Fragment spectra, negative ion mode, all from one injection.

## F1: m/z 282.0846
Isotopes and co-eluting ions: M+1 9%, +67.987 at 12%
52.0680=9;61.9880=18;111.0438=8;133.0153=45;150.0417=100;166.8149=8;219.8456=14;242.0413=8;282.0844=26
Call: The ion is C10H12N5O5-. Confidence 0.99. RT 3.6 min. Energy setting: 35.
Annotated peaks: 282.0844 = precursor; 150.0417 = C5H4N5O- (C5H8O4 lost)

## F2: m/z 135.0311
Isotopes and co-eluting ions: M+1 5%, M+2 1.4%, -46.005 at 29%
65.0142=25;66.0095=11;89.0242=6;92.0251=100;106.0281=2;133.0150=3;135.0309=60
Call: The ion is C5H3N4O-. Likely class: Imidazopyrimidines. Confidence 1.00. RT 1.7 min. Energy setting: 35.
Annotated peaks: 135.0309 = precursor; 92.0251 = C4H2N3- (HNCO lost); 65.0142 = C3HN2- (C2H2N2O lost)

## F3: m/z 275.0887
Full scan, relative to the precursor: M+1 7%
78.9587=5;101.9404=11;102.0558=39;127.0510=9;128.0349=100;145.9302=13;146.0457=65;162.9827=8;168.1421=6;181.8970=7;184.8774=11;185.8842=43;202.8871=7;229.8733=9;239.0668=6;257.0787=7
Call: The ion is C10H15N2O7-. Likely class: Carboxylic acids and derivatives. Confidence 1.00. RT 1.0 min. Energy setting: 35.
Annotated peaks: 239.0668 = C10H11N2O5- (2 H2O lost); 146.0457 = C5H8NO4- (C5H7NO3 lost); 128.0349 = C5H6NO3- (C5H9NO4 lost); 127.0510 = C5H7N2O2- (C5H8O5 lost); 102.0558 = C4H8NO2- (C6H7NO5 lost)

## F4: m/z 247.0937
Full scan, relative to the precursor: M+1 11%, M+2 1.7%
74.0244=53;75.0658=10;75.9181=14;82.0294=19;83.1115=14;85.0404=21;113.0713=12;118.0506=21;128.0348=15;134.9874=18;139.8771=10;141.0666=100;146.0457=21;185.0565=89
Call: [M-H]- of C9H16N2O6. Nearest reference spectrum Glu-Thr, CC(O)C(NC(=O)C(N)CCC(=O)O)C(=O)O; the fit is partial, so an isomer is as likely. Compound class: Organic acids and derivatives > Carboxylic acids and derivatives. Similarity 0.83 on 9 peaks. RT 1.3 min. Energy setting: 35.
Annotated peaks: 185.0565 = C7H9N2O4- (C2H6O2 lost); 146.0457 = C5H8NO4- (C4H7NO2 lost); 141.0666 = C6H9N2O2- (C3H6O4 lost); 128.0348 = C5H6NO3- (C4H9NO3 lost); 118.0506 = C4H8NO3- (C5H7NO3 lost); 113.0713 = C5H9N2O- (C4H6O5 lost); 85.0404 = C3H5N2O- (C6H10O5 lost); 82.0294 = C4H4NO- (C5H11NO5 lost); 74.0244 = C2H4NO2- (C7H11NO4 lost)

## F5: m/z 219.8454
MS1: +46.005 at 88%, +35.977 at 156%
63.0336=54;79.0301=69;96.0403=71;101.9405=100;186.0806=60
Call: No annotation. RT 2.8 min. Energy setting: 35.

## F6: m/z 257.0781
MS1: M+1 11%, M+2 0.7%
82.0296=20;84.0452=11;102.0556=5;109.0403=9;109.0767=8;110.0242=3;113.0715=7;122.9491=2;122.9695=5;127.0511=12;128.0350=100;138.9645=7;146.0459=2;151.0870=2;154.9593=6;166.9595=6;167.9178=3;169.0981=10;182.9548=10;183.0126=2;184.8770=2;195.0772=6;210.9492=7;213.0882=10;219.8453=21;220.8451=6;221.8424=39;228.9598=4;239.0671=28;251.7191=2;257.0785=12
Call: The ion is C10H13N2O6-. Likely class: Carboxylic acids and derivatives. Confidence 1.00. RT 2.9 min. Energy setting: 35.
Annotated peaks: 257.0785 = precursor; 239.0671 = C10H11N2O5- (H2O lost); 213.0882 = C9H13N2O4- (CO2 lost); 195.0772 = C9H11N2O3- (CH2O3 lost); 169.0981 = C8H13N2O2- (C2O4 lost); 128.0350 = C5H6NO3- (C5H7NO3 lost); 127.0511 = C5H7N2O2- (C5H6O4 lost); 113.0715 = C5H9N2O- (C5H4O5 lost); 109.0767 = C6H9N2- (C4H4O6 lost); 109.0403 = C5H5N2O- (C5H8O5 lost); 102.0556 = C4H8NO2- (C6H5NO4 lost); 84.0452 = C4H6NO- (C6H7NO5 lost); 82.0296 = C4H4NO- (C6H9NO5 lost)

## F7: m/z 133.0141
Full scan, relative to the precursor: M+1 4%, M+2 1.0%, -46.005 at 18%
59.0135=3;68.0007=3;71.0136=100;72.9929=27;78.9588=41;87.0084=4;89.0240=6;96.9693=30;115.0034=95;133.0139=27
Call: The ion is C4H5O5-. Confidence 1.00. RT 0.9 min. Energy setting: 35.
Annotated peaks: 133.0139 = precursor; 115.0034 = C4H3O4- (H2O lost); 89.0240 = C3H5O3- (CO2 lost); 72.9929 = C2HO3- (C2H4O2 lost); 71.0136 = C3H3O2- (CH2O3 lost)

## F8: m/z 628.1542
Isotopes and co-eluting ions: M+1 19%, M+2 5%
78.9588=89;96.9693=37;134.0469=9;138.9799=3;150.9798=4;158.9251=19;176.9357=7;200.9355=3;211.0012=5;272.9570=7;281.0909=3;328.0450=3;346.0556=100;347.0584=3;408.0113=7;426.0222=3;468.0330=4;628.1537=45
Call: Likely formula C19H33N7O13P2 ([M-H]-, ion C19H32N7O13P2-). Likely class: Purine nucleotides. Confidence 0.96. RT 0.8 min. Energy setting: 35.
Annotated peaks: 628.1537 = precursor; 468.0330 = C12H16N5O11P2- (C7H16N2O2 lost); 272.9570 = C5H7O9P2-; 211.0012 = C5H8O7P-; 134.0469 = C5H4N5-; 96.9693 = H2O4P-; 78.9588 = O3P-

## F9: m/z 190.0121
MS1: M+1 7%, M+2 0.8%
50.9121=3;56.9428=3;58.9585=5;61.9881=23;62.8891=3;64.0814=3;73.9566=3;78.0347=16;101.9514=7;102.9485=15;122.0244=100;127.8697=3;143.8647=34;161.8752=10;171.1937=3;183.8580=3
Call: The ion is C7H5NNaO4-. Another ion of the same compound would help confirm this. Confidence 0.98. RT 1.4 min. Energy setting: 35.
Annotated peaks: 122.0244 = C6H4NO2- (CHNaO2 lost); 78.0347 = C5H4N- (C2HNaO4 lost)

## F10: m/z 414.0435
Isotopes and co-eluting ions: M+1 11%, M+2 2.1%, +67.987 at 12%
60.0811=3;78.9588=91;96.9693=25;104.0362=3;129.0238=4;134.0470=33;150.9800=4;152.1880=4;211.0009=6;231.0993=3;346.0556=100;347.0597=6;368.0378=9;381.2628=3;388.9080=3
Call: The ion is C11H14N5NaO9P-. Likely class: Purine nucleotides. Another ion of the same compound would help confirm this. Confidence 0.98. RT 1.2 min. Energy setting: 35.
Annotated peaks: 368.0378 = C10H12N5NaO7P- (CH2O2 lost); 346.0556 = C10H13N5O7P- (CHNaO2 lost); 96.9693 = H2O4P-; 78.9588 = O3P-

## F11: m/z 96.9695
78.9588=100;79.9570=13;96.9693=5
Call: The ion is H2O4P-. May be an in-source fragment. Confidence 0.91. RT 0.8 min. Energy setting: 35.
Annotated peaks: 96.9693 = precursor; 78.9588 = O3P- (H2O lost)

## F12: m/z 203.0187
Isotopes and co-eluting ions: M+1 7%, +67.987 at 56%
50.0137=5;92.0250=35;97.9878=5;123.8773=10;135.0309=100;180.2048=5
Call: Likely formula C5H4N4O ([M-H+HCOONa]-, ion C6H4N4NaO3-). Likely class: Imidazopyrimidines. Another ion of the same compound would help confirm this. Confidence 0.93. RT 1.8 min. Energy setting: 35.
Annotated peaks: 135.0309 = C5H3N4O- (CHNaO2 lost); 97.9878 = C3NO3- (C3H4N3Na lost); 92.0250 = C4H2N3- (C2H2NNaO3 lost)

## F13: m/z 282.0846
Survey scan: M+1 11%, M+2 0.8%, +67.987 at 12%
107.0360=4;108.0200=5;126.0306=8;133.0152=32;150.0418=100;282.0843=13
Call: Putatively Guanosine (C10H13N5O5, [M-H]-): Nc1nc(=O)c2ncn(C3OC(CO)C(O)C3O)c2[nH]1. Class: Purine nucleosides. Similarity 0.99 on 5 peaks. RT 3.9 min. Energy setting: 35.
Annotated peaks: 282.0843 = precursor; 150.0418 = C5H4N5O- from *n1cnc2c(=O)nc(N)[nH]c21; 126.0306 = C4H4N3O2- (C6H8N2O3 lost); 108.0200 = C4H2N3O- (C6H10N2O4 lost); 107.0360 = C4H3N4- (C6H9NO5 lost)

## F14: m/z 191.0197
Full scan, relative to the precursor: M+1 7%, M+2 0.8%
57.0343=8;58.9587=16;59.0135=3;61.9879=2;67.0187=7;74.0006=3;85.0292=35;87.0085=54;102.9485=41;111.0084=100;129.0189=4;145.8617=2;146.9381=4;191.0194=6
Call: [M-H]- of Citric acid (C6H8O7); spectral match. O=C(O)CC(O)(CC(=O)O)C(=O)O. Class: Organic acids and derivatives / Carboxylic acids and derivatives. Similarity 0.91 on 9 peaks. RT 1.5 min. Energy setting: 35.
Annotated peaks: 191.0194 = precursor; 129.0189 = C5H5O4- (CH2O3 lost); 111.0084 = C5H3O3- (CH4O4 lost); 87.0085 = C3H3O3- (C3H4O4 lost); 85.0292 = C4H5O2- (C2H2O5 lost); 67.0187 = C4H3O- (C2H4O6 lost); 59.0135 = C2H3O2- acetate or sugar cross-ring ion; 57.0343 = C3H5O- (C3H2O6 lost)

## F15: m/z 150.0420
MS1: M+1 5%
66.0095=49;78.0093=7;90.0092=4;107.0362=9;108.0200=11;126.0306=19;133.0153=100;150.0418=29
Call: guanine, C5H5N5O, [M-H]-, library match (level 2). SMILES [nH]1cnc2nc(N)[nH]c(=O)c12. Class: Imidazopyrimidines. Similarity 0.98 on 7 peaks. RT 1.2 min. Energy setting: 35.
Annotated peaks: 150.0418 = precursor; 108.0200 = C4H2N3O- (CH2N2 lost); 107.0362 = C4H3N4- (HNCO lost); 90.0092 = C4N3- (CH4N2O lost); 78.0093 = C3N3- (C2H4N2O lost)

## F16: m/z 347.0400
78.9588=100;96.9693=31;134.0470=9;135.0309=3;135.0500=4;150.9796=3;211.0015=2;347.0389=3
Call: Putatively Inosine-5'-monophosphate (C10H13N4O8P, [M-H]-): O=c1[nH]cnc2c1ncn2C1OC(COP(=O)(O)O)C(O)C1O. Compound class: Nucleosides, nucleotides, and analogues > Purine nucleotides. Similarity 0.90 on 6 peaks. RT 1.3 min. Energy setting: 35.
Annotated peaks: 347.0389 = precursor; 150.9796 = C3H4O5P- (C7H8N4O3 lost); 135.0309 = C5H3N4O- from *n1cnc2c(=O)[nH]cnc21; 96.9693 = H2O4P- dihydrogen phosphate; 78.9588 = O3P- metaphosphate

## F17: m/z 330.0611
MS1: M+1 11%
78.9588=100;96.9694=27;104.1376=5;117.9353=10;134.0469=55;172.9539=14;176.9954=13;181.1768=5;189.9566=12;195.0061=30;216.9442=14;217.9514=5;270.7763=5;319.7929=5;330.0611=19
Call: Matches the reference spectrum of Deoxyadenosine monophosphate. Formula C10H14N5O6P, ion [M-H]-, structure C1(O)CC(n2cnc3c(N)ncnc32)OC1COP(=O)(O)O. Compound class: Purine nucleotides. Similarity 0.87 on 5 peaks. RT 2.1 min. Energy setting: 35.
Annotated peaks: 330.0611 = precursor; 195.0061 = C5H8O6P- from *C1CC(O)C(COP(=O)(O)O)O1; 176.9954 = C5H6O5P- (C5H7N5O lost); 134.0469 = C5H4N5- deprotonated adenine; 96.9694 = H2O4P- dihydrogen phosphate; 78.9588 = O3P- metaphosphate

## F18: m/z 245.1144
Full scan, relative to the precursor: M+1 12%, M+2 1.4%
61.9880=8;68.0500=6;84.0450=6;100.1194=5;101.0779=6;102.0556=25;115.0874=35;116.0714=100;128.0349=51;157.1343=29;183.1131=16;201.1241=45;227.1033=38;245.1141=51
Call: Val-Glu, C10H18N2O5, [M-H]-, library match (level 2). SMILES CC(C)C(N)C(=O)NC(CCC(=O)O)C(=O)O. Belongs to Organic acids and derivatives / Carboxylic acids and derivatives. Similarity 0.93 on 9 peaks. RT 3.9 min. Energy setting: 35.
Annotated peaks: 245.1141 = precursor; 227.1033 = C10H15N2O4- (H2O lost); 201.1241 = C9H17N2O3- (CO2 lost); 183.1131 = C9H15N2O2- (CH2O3 lost); 157.1343 = C8H17N2O- (C2O4 lost); 128.0349 = C5H6NO3- (C5H11NO2 lost); 116.0714 = C5H10NO2- (C5H7NO3 lost); 115.0874 = C5H11N2O- from *NC(=O)C(N)C(C)C; 102.0556 = C4H8NO2- (C6H9NO3 lost); 84.0450 = C4H6NO- (C6H11NO4 lost)

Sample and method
Organism or sample type: Vibrio cholerae
MS platform: Thermo Fusion Orbitrap
Strain: N16961 background
Method: rp neg
Material: bacterial cells
Sample: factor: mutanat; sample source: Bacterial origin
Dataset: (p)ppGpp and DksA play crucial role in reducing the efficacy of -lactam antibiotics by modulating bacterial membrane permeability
